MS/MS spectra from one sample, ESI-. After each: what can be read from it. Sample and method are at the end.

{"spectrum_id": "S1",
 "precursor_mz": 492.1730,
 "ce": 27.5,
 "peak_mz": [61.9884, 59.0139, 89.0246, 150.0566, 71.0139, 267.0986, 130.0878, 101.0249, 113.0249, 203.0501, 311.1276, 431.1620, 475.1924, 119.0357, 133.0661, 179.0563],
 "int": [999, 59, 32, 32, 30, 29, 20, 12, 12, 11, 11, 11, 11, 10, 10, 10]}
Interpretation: Not annotated.

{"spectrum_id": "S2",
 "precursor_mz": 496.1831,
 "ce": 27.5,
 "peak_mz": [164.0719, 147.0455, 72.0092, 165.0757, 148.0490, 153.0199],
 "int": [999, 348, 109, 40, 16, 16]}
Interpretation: Not annotated.

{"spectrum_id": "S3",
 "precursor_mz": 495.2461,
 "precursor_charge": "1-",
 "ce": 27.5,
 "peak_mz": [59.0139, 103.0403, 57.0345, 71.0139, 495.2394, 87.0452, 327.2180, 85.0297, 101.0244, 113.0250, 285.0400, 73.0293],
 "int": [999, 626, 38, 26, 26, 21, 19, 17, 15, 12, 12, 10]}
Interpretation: The ion is C22H39O12-. (p = 0.99).
Peak assignments: 59.0139 = C2H3O2-; 103.0403 = C4H7O3-

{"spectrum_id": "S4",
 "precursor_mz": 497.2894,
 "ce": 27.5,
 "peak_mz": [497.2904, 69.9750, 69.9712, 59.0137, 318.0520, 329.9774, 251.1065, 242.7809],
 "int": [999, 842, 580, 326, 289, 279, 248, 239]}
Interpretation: No confident match or formula.

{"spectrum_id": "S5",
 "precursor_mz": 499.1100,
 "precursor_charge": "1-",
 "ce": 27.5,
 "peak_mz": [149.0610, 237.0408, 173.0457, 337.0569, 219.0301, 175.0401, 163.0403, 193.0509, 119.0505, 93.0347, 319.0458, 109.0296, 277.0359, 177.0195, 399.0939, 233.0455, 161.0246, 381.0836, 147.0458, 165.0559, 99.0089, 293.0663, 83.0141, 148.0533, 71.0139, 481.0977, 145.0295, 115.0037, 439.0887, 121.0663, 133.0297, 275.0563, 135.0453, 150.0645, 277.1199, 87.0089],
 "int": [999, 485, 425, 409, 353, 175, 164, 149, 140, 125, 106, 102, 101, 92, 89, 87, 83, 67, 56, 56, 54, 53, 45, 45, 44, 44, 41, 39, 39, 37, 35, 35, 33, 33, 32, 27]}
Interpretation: Likely formula C21H24O14 ([M-H]-, ion C21H23O14-). (p = 0.98).
Peak assignments: 71.0139 = C3H3O2-; 83.0141 = C4H3O2-; 93.0347 = C6H5O-; 99.0089 = C4H3O3-; 109.0296 = C6H5O2-; 119.0505 = C8H7O-; 145.0295 = C9H5O2-; 147.0458 = C9H7O2-; 149.0610 = C9H9O2-; 161.0246 = C9H5O3-; 163.0403 = C9H7O3-; 165.0559 = C9H9O3-; 173.0457 = C7H9O5-; 175.0401 = C10H7O3-; 177.0195 = C9H5O4-; 193.0509 = C10H9O4-; 219.0301 = C11H7O5-; 233.0455 = C12H9O5-; 237.0408 = C11H9O6-; 277.0359 = C13H9O7-; 319.0458 = C15H11O8-; 337.0569 = C15H13O9-; 381.0836 = C17H17O10-; 399.0939 = C17H19O11-

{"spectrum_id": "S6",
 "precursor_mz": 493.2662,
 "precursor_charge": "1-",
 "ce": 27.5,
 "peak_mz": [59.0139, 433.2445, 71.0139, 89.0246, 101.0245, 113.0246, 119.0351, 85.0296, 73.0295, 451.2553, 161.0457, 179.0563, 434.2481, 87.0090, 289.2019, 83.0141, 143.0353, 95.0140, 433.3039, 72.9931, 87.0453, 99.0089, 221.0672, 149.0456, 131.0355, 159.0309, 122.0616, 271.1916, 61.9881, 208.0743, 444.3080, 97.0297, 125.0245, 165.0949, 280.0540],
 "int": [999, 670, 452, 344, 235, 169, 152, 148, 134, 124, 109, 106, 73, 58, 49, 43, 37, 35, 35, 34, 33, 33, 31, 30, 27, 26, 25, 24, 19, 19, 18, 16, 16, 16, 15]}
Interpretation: Level 3: related to the [M+HCOO]- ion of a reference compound, CC(C)CCC1(O)C(=O)C(C)(C)C(OC2OC(CO)C(O)C(O)C2O)C(C)(C)C1O, with +CH2 (+14.0157 Da). (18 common, 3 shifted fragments) Formula C22H40O9, [M+HCOO]-. Likely change: one more CH2 (methylated form or homolog). The formula is firmer than the structure. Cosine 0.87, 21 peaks.
Peak assignments: 59.0139 = C2H3O2-; 71.0139 = C3H3O2-; 73.0295 = C3H5O2-; 83.0141 = C4H3O2-; 85.0296 = C4H5O2-; 87.0090 = C3H3O3-; 87.0453 = C4H7O2-; 89.0246 = C3H5O3-; 95.0140 = C5H3O2-; 97.0297 = C5H5O2-; 101.0245 = C4H5O3-; 113.0246 = C5H5O3-; 119.0351 = C4H7O4-; 125.0245 = C6H5O3-; 131.0355 = C5H7O4-; 143.0353 = C6H7O4-; 149.0456 = C5H9O5-; 159.0309 = C6H7O5-; 161.0457 = C6H9O5-; 179.0563 = C6H11O6-; 271.1916 = C15H27O4-; 433.2445 = C21H37O9-

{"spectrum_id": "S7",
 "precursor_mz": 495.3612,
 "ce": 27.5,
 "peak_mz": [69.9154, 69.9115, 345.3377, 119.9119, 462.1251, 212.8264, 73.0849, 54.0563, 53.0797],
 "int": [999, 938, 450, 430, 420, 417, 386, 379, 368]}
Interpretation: Unassigned.

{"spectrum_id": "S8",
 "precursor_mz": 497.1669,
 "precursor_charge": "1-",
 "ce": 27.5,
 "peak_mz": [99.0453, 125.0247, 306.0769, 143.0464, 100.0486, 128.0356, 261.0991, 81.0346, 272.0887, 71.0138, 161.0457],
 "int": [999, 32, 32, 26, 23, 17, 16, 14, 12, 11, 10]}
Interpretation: The ion is C23H29O12-. (p = 0.96).
Peak assignments: 99.0453 = C5H7O2-

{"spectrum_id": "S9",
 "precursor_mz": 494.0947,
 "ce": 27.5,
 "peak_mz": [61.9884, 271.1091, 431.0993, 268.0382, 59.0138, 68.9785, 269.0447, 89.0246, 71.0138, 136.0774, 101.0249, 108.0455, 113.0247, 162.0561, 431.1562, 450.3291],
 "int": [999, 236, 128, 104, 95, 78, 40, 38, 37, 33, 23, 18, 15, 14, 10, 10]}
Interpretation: No annotation.

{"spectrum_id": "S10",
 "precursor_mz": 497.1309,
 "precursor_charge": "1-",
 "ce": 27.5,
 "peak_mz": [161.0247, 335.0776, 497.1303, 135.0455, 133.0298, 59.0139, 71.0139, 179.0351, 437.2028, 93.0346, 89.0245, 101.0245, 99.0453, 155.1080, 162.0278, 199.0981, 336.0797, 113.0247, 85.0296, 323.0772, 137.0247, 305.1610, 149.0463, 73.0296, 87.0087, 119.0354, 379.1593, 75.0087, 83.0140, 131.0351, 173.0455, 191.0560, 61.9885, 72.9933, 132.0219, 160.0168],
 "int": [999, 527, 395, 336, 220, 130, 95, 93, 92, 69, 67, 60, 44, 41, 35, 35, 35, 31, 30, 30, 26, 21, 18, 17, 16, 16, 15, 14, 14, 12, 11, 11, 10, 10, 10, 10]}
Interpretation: Likely formula C22H26O13 ([M-H]-, ion C22H25O13-). Class: Cinnamic acids and derivatives. (p = 0.99).
Peak assignments: 59.0139 = C2H3O2-; 71.0139 = C3H3O2-; 89.0245 = C3H5O3-; 93.0346 = C6H5O-; 99.0453 = C5H7O2-; 101.0245 = C4H5O3-; 133.0298 = C8H5O2-; 135.0455 = C8H7O2-; 155.1080 = C9H15O2-; 161.0247 = C9H5O3-; 179.0351 = C9H7O4-; 335.0776 = C16H15O8-; 497.1303 = C22H25O13- (precursor)

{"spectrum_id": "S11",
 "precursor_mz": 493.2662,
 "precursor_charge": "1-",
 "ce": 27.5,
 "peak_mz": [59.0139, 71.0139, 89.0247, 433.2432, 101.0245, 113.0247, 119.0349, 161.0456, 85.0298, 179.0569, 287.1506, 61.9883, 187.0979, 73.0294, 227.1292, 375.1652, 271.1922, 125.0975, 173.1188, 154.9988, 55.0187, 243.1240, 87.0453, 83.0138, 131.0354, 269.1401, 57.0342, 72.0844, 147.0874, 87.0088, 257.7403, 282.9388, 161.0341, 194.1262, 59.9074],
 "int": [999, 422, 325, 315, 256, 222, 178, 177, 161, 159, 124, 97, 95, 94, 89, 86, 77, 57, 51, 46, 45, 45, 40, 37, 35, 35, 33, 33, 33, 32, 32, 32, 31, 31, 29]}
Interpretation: Level 3: related to the [M+HCOO]- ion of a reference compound, CC(C)CCC1(O)C(=O)C(C)(C)C(OC2OC(CO)C(O)C(O)C2O)C(C)(C)C1O, with +CH2 (+14.0157 Da). 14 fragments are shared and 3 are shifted. Ion C23H41O11-, neutral C22H40O9. Suggests one more CH2 (methylated form or homolog). The scaffold is a hypothesis. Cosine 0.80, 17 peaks.
Peak assignments: 55.0187 = C3H3O-; 59.0139 = C2H3O2-; 71.0139 = C3H3O2-; 73.0294 = C3H5O2-; 83.0138 = C4H3O2-; 85.0298 = C4H5O2-; 87.0088 = C3H3O3-; 87.0453 = C4H7O2-; 89.0247 = C3H5O3-; 101.0245 = C4H5O3-; 113.0247 = C5H5O3-; 119.0349 = C4H7O4-; 131.0354 = C5H7O4-; 161.0456 = C6H9O5-; 179.0569 = C6H11O6-; 271.1922 = C15H27O4-

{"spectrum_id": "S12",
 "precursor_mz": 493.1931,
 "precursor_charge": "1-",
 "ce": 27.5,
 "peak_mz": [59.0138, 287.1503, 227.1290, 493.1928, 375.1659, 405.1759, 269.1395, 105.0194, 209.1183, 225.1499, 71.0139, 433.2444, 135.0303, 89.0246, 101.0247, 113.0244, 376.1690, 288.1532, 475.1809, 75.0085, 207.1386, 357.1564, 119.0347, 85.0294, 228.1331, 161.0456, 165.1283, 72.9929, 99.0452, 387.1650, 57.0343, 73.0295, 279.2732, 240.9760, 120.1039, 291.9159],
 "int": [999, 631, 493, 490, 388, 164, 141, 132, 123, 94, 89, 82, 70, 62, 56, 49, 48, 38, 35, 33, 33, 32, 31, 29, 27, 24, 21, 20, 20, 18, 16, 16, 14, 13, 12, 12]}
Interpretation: Likely formula C21H34O13 ([M-H]-, ion C21H33O13-). (p = 0.97).
Peak assignments: 59.0138 = C2H3O2-; 71.0139 = C3H3O2-; 89.0246 = C3H5O3-; 101.0247 = C4H5O3-; 105.0194 = C3H5O4-; 113.0244 = C5H5O3-; 135.0303 = C4H7O5-; 209.1183 = C12H17O3-; 225.1499 = C13H21O3-; 227.1290 = C12H19O4-; 269.1395 = C14H21O5-; 287.1503 = C14H23O6-; 375.1659 = C17H27O9-; 493.1928 = C21H33O13- (precursor)

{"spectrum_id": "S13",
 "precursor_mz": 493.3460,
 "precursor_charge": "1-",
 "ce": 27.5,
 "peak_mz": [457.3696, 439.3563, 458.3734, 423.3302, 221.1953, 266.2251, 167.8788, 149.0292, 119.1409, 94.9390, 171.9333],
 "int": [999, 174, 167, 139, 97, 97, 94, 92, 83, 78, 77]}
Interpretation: Likely formula C30H50O3 ([M+Cl]-, ion C30H50ClO3-). Class: Prenol lipids. (p = 0.91).
Peak assignments: 457.3696 = C30H49O3-
Chance of each structure for C30H50O3 [M+Cl]-: soyasapogenol B, CC1(C)CC(O)C2(C)CCC3(C)C(=CCC4C5(C)CCC(O)C(C)(CO)C5CCC43C)C2C1, p=34%; none of these, p=66%

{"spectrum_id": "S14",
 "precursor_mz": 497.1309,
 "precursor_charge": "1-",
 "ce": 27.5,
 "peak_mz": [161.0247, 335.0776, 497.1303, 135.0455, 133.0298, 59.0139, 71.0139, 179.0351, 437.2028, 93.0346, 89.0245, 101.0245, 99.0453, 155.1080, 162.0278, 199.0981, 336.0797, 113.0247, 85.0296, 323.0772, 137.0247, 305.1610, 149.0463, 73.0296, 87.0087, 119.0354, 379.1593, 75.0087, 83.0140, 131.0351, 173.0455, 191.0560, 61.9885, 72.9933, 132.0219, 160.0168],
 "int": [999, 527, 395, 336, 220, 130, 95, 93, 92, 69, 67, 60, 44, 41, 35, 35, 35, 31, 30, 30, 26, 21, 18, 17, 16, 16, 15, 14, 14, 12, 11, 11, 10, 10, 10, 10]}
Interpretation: Likely formula C22H26O13 ([M-H]-, ion C22H25O13-). Class: Cinnamic acids and derivatives. (p = 0.99).
Peak assignments: 59.0139 = C2H3O2-; 71.0139 = C3H3O2-; 89.0245 = C3H5O3-; 93.0346 = C6H5O-; 99.0453 = C5H7O2-; 101.0245 = C4H5O3-; 133.0298 = C8H5O2-; 135.0455 = C8H7O2-; 155.1080 = C9H15O2-; 161.0247 = C9H5O3-; 179.0351 = C9H7O4-; 335.0776 = C16H15O8-; 497.1303 = C22H25O13- (precursor)

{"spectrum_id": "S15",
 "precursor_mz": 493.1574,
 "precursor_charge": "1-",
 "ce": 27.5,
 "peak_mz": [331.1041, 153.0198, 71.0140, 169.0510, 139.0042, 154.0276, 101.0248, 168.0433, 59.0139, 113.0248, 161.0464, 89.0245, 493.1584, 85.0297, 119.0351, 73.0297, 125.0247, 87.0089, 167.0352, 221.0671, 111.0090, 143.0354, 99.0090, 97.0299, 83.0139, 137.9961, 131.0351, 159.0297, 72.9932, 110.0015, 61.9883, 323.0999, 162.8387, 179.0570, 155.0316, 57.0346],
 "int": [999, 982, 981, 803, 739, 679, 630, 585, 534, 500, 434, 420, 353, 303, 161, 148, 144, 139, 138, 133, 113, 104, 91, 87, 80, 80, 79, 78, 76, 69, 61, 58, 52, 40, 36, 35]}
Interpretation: The ion is C20H29O14-. (p = 1.00).
Peak assignments: 59.0139 = C2H3O2-; 71.0140 = C3H3O2-; 72.9932 = C2HO3-; 73.0297 = C3H5O2-; 83.0139 = C4H3O2-; 85.0297 = C4H5O2-; 87.0089 = C3H3O3-; 89.0245 = C3H5O3-; 97.0299 = C5H5O2-; 99.0090 = C4H3O3-; 101.0248 = C4H5O3-; 111.0090 = C5H3O3-; 113.0248 = C5H5O3-; 119.0351 = C4H7O4-; 125.0247 = C6H5O3-; 131.0351 = C5H7O4-; 143.0354 = C6H7O4-; 153.0198 = C7H5O4-; 154.0276 = C7H6O4-•; 159.0297 = C6H7O5-; 161.0464 = C6H9O5-; 167.0352 = C8H7O4-; 168.0433 = C8H8O4-•; 169.0510 = C8H9O4-; 179.0570 = C6H11O6-; 221.0671 = C8H13O7-; 323.0999 = C12H19O10-; 331.1041 = C14H19O9-; 493.1584 = C20H29O14- (precursor)

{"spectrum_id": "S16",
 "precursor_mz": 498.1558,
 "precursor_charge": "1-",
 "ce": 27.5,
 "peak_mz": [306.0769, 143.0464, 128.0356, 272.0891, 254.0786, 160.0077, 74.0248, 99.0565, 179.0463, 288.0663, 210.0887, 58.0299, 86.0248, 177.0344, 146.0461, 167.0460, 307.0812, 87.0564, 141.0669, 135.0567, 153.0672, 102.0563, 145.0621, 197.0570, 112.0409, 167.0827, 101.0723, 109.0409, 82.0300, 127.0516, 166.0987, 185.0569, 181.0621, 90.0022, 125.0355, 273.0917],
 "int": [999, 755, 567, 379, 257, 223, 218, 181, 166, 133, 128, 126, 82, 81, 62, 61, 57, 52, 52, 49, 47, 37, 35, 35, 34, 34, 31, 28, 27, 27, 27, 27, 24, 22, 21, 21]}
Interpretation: Likely formula C21H29N3O9S ([M-H]-, ion C21H28N3O9S-). Class: Carboxylic acids and derivatives. (p = 0.99).
Peak assignments: 58.0299 = C2H4NO-; 74.0248 = C2H4NO2-; 86.0248 = C3H4NO2-; 87.0564 = C3H7N2O-; 99.0565 = C4H7N2O-; 128.0356 = C5H6NO3-; 135.0567 = C7H7N2O-; 141.0669 = C6H9N2O2-; 143.0464 = C5H7N2O3-; 146.0461 = C5H8NO4-; 153.0672 = C7H9N2O2-; 160.0077 = C5H6NO3S-; 167.0460 = C7H7N2O3-; 179.0463 = C8H7N2O3-; 210.0887 = C9H12N3O3-; 254.0786 = C10H12N3O5-; 272.0891 = C10H14N3O6-

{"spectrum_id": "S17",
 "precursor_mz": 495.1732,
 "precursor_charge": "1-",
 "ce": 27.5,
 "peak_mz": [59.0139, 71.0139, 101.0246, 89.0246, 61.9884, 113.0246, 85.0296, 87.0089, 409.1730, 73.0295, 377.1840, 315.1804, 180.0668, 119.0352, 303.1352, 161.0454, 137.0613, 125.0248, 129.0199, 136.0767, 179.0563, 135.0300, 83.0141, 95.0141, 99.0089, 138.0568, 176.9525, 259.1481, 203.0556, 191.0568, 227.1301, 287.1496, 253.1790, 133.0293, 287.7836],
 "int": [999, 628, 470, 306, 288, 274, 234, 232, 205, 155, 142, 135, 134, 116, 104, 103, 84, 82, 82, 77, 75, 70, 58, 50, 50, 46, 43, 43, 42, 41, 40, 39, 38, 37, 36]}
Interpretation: The ion is C20H31O14-. (p = 1.00).
Peak assignments: 59.0139 = C2H3O2-; 71.0139 = C3H3O2-; 73.0295 = C3H5O2-; 83.0141 = C4H3O2-; 85.0296 = C4H5O2-; 87.0089 = C3H3O3-; 89.0246 = C3H5O3-; 95.0141 = C5H3O2-; 99.0089 = C4H3O3-; 101.0246 = C4H5O3-; 113.0246 = C5H5O3-; 119.0352 = C4H7O4-; 125.0248 = C6H5O3-; 129.0199 = C5H5O4-; 135.0300 = C4H7O5-; 137.0613 = C8H9O2-; 161.0454 = C6H9O5-; 179.0563 = C6H11O6-; 191.0568 = C7H11O6-; 227.1301 = C12H19O4-; 409.1730 = C17H29O11-

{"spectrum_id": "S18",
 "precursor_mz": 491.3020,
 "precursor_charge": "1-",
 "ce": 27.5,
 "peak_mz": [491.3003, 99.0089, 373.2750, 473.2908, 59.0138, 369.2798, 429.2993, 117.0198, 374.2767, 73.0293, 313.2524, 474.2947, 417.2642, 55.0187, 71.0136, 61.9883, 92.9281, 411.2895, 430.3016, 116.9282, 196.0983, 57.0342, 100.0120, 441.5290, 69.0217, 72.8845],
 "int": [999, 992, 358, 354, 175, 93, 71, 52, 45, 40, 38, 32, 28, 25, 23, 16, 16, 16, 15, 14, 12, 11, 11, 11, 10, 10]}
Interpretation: Likely formula C28H44O7 ([M-H]-, ion C28H43O7-). (p = 0.98).
Peak assignments: 59.0138 = C2H3O2-; 73.0293 = C3H5O2-; 99.0089 = C4H3O3-; 117.0198 = C4H5O4-; 369.2798 = C25H37O2-; 373.2750 = C24H37O3-; 473.2908 = C28H41O6-; 491.3003 = C28H43O7- (precursor)
Chance of each structure for C28H44O7 [M-H]-: CC(CCC(=O)O)C1CCC2C3C(O)CC4CC(OC(=O)CCC(=O)O)CCC4(C)C3CCC12C, p=22%; CC(CCC(=O)O)C1CCC2C3CCC4CC(OC(=O)CCC(=O)O)CCC4(C)C3CC(O)C12C, p=18%; CC(CCCOC(=O)CCC(=O)O)C1CCC2C3C(O)CC4CC(=O)CCC4(C)C3CC(O)C12C, p=7%; CC(C(O)CC(=O)O)C1CCC2C3CCC4CC(OC(=O)CCC(=O)O)CCC4(C)C3CCC12C (in silico), p=5%; none of these, p=48%

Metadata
Source given for the study: Platycodon grandiflorus
Mass spectrometer: Q Exactive
Dataset: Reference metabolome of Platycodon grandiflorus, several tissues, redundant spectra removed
